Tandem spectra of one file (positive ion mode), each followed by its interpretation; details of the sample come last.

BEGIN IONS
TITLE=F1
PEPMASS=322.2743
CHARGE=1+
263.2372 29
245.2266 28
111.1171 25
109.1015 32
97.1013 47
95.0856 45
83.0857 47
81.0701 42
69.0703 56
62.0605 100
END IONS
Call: [M+H]+ of NAE 18:3, C20H35NO2 (rule-based lipid annotation). The chain is known only by its carbons and double bonds. RT 5.3 min.
Fragment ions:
- m/z 263.2372 C18H31O+ (C2H5NO lost)
- m/z 245.2266 C18H29+ (C2H7NO2 lost)
- m/z 111.1171 C8H15+
- m/z 109.1015 C8H13+
- m/z 97.1013 C7H13+
- m/z 95.0856 C7H11+
- m/z 83.0857 C6H11+
- m/z 81.0701 C6H9+
- m/z 69.0703 C5H9+
- m/z 62.0605 C2H8NO+

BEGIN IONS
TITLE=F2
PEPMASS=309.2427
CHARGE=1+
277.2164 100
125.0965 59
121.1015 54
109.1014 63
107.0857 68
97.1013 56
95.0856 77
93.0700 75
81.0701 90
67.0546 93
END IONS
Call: The ion is C19H33O3+. Estimated probability 1.00. RT 5.3 min.
Fragment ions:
- m/z 277.2164 C18H29O2+ (CH4O lost)
- m/z 125.0965 C8H13O+
- m/z 121.1015 C9H13+
- m/z 109.1014 C8H13+
- m/z 107.0857 C8H11+
- m/z 97.1013 C7H13+
- m/z 95.0856 C7H11+
- m/z 93.0700 C7H9+
- m/z 81.0701 C6H9+
- m/z 67.0546 C5H7+

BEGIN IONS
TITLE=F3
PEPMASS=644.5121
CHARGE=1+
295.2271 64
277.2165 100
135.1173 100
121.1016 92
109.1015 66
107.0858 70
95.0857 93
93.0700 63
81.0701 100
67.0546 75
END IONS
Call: Likely formula C36H66O8 ([M+NH4]+, ion C36H70NO8+). Class: Fatty Acyls. Estimated probability 0.93. RT 5.3 min.
Fragment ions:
- m/z 295.2271 C18H31O3+
- m/z 277.2165 C18H29O2+
- m/z 135.1173 C10H15+
- m/z 121.1016 C9H13+
- m/z 109.1015 C8H13+
- m/z 107.0858 C8H11+
- m/z 95.0857 C7H11+
- m/z 93.0700 C7H9+
- m/z 81.0701 C6H9+
- m/z 67.0546 C5H7+

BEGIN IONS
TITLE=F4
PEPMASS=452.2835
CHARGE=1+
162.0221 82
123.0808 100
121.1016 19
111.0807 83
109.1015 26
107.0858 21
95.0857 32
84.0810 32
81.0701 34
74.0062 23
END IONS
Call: Likely formula C25H41NO4S ([M+H]+, ion C25H42NO4S+). Another ion of the same compound would help confirm this. Estimated probability 0.77. RT 5.3 min.
Fragment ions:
- m/z 162.0221 C5H8NO3S+
- m/z 123.0808 C8H11O+
- m/z 121.1016 C9H13+
- m/z 111.0807 C7H11O+
- m/z 109.1015 C8H13+
- m/z 107.0858 C8H11+
- m/z 95.0857 C7H11+
- m/z 84.0810 C5H10N+
- m/z 81.0701 C6H9+
- m/z 74.0062 C2H4NS+

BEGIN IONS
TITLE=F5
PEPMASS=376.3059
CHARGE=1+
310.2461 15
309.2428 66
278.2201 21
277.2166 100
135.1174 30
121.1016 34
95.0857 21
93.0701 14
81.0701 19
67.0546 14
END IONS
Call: Likely formula C20H38O5 ([M+NH4]+, ion C20H42NO5+). Estimated probability 0.98. RT 5.4 min.
Fragment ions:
- m/z 309.2428 C19H33O3+ (CH9NO2 lost)
- m/z 277.2166 C18H29O2+ (C2H13NO3 lost)
- m/z 135.1174 C10H15+
- m/z 121.1016 C9H13+
- m/z 95.0857 C7H11+
- m/z 93.0701 C7H9+
- m/z 81.0701 C6H9+
- m/z 67.0546 C5H7+

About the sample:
Source: Mus musculus
Instrument: Q Exactive
This injection: material: feces
Study: ApoE hypoxia additional mice for 3D mouse manuscript
